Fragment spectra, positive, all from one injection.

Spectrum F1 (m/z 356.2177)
Very strong: 86.096 [C5H12N+], 132.102 [C6H14NO2+]
Strong: 197.128 [C10H17N2O2+]
Medium: 84.044 [C4H6NO+], 225.123 [C11H17N2O3+]
Weak: 141.065, 129.066
ID: Composition C17H30N3O5+; not identified further. (p = 1.00). RT 157 s.

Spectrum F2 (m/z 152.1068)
Very strong: 152.107 [precursor]
Medium: 124.112 [C8H14N+], 88.023, 110.096 [C7H12N+], 110.060 [C6H8NO+], 96.044 [C5H6NO+], 96.081 [C6H10N+]
Weak: 109.101 [C8H13+], 107.086 [C8H11+], 124.076 [C7H10NO+], 137.083 [C8H11NO+•], 93.070 [C7H9+], 82.065 [C5H8N+], 88.004
ID: Composition C9H14NO+; not identified further. (p = 1.00). RT 165 s.

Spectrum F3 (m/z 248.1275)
Very strong: 203.106 [C13H15O2+]
Strong: 231.101 [C14H15O3+], 189.054 [C11H9O3+], 206.081 [C11H12NO3+], 161.060 [C10H9O2+]
Medium: 248.127 [precursor], 163.075 [C10H11O2+], 206.117 [C12H16NO2+], 164.070 [C9H10NO2+]
ID: Composition C14H18NO3+; not identified further. (p = 1.00). RT 171 s.

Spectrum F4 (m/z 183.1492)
Very strong: 156.138 [C9H18NO+]
Strong: 113.964
Medium: 100.076 [C5H10NO+], 131.974, 183.149 [precursor], 159.969, 141.959, 85.065 [C5H9O+], 90.948
Weak: 88.112 [C5H14N+]
ID: Ion C10H19N2O+, likely [M+H]+ of C10H18N2O; structure open. (p = 0.93). RT 161 s.

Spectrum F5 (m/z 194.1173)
Very strong: 194.117 [precursor]
Strong: 135.044 [C8H7O2+]
Weak: 176.107 [C11H14NO+], 166.122 [C10H16NO+], 107.049 [C7H7O+], 152.071 [C8H10NO2+], 148.112 [C10H14N+], 91.054, 176.070, 110.060
ID: Composition C11H16NO2+; not identified further. (p = 1.00). RT 161 s.

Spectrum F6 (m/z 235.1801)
Very strong: 120.081 [C8H10N+]
Medium: 235.180 [precursor], 88.112 [C5H14N+]
ID: Ion C14H23N2O+, likely [M+H]+ of C14H22N2O; structure open. (p = 0.99). RT 159 s.

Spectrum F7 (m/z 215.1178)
Very strong: 215.118 [precursor]
Strong: 91.054 [C7H7+]
Weak: 86.096, 198.128, 124.063, 187.123 [C12H15N2+], 170.097 [C12H12N+], 158.096, 170.154
ID: Ion C13H15N2O+, likely [M+H]+ of C13H14N2O; structure open. (p = 0.74). RT 160 s.

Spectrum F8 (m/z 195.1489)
Very strong: 195.149 [precursor]
Strong: 136.112 [C9H14N+]
Medium: 153.138 [C9H17N2+], 94.029 [C5H4NO+], 99.092 [C5H11N2+], 97.065 [C6H9O+], 136.047, 178.123 [C11H16NO+], 86.096 [C5H12N+]
Weak: 102.091 [C5H12NO+], 80.050 [C5H6N+], 135.044, 153.102 [C8H13N2O+], 150.128 [C10H16N+]
ID: Composition C11H19N2O+; not identified further. (p = 0.96). RT 167 s.

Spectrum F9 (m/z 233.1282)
Very strong: 233.128 [precursor]
Strong: 215.118 [C13H15N2O+]
Medium: 113.071 [C5H9N2O+]
Weak: 120.081 [C8H10N+], 162.091 [C10H12NO+], 172.112, 188.107, 114.055, 111.055, 131.049
ID: Ion C13H17N2O2+, likely [M+H]+ of C13H16N2O2; structure open. (p = 0.73). RT 154 s.

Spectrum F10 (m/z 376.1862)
Very strong: 120.081 [C8H10N+], 211.108 [C10H15N2O3+]
Strong: 141.102 [C7H13N2O+], 166.086 [C9H12NO2+]
Medium: 169.097 [C8H13N2O2+], 376.185 [precursor]
Weak: 85.040 [C3H5N2O+], 113.107 [C6H13N2+], 86.096
ID: Ion C19H26N3O5+, likely [M+H]+ of C19H25N3O5; structure open. (p = 0.98). RT 160 s.
Ranked candidates for C19H25N3O5 [M+H]+: CC(C)CC1NC(=O)C(CC(=O)NC(Cc2ccccc2)C(=O)O)NC1=O (in silico), p=22%; something else, p=78%

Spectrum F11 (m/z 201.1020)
Very strong: 201.102 [precursor]
Strong: 123.055 [C6H7N2O+]
Medium: 95.060 [C5H7N2+]
Weak: 91.054
ID: Ion C12H13N2O+, likely [M+H]+ of C12H12N2O; structure open. (p = 0.98). RT 153 s.
Ranked candidates for C12H12N2O [M+H]+: 3-benzyl-5-methyl-1H-pyrazin-2-one, Cc1c[nH]c(=O)c(Cc2ccccc2)n1, p=19%; Cc1cnc(Cc2ccccc2)c(=O)[nH]1 (in silico), p=4%; something else, p=77%

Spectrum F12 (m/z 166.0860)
Very strong: 138.055 [C7H8NO2+], 166.086 [precursor]
Medium: 94.065 [C6H8N+]
Weak: 110.060
ID: Composition C9H12NO2+; not identified further. (p = 1.00). RT 171 s.

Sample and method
Sample origin: Homo sapiens
MS platform: Q Exactive
Sample: method: C18 reverse phase, ESI positive, Q Exactive; clinical group: no disease reported; extract: methanol-water (1:1); material: tooth powder
Data set: phase2 1000 teeth
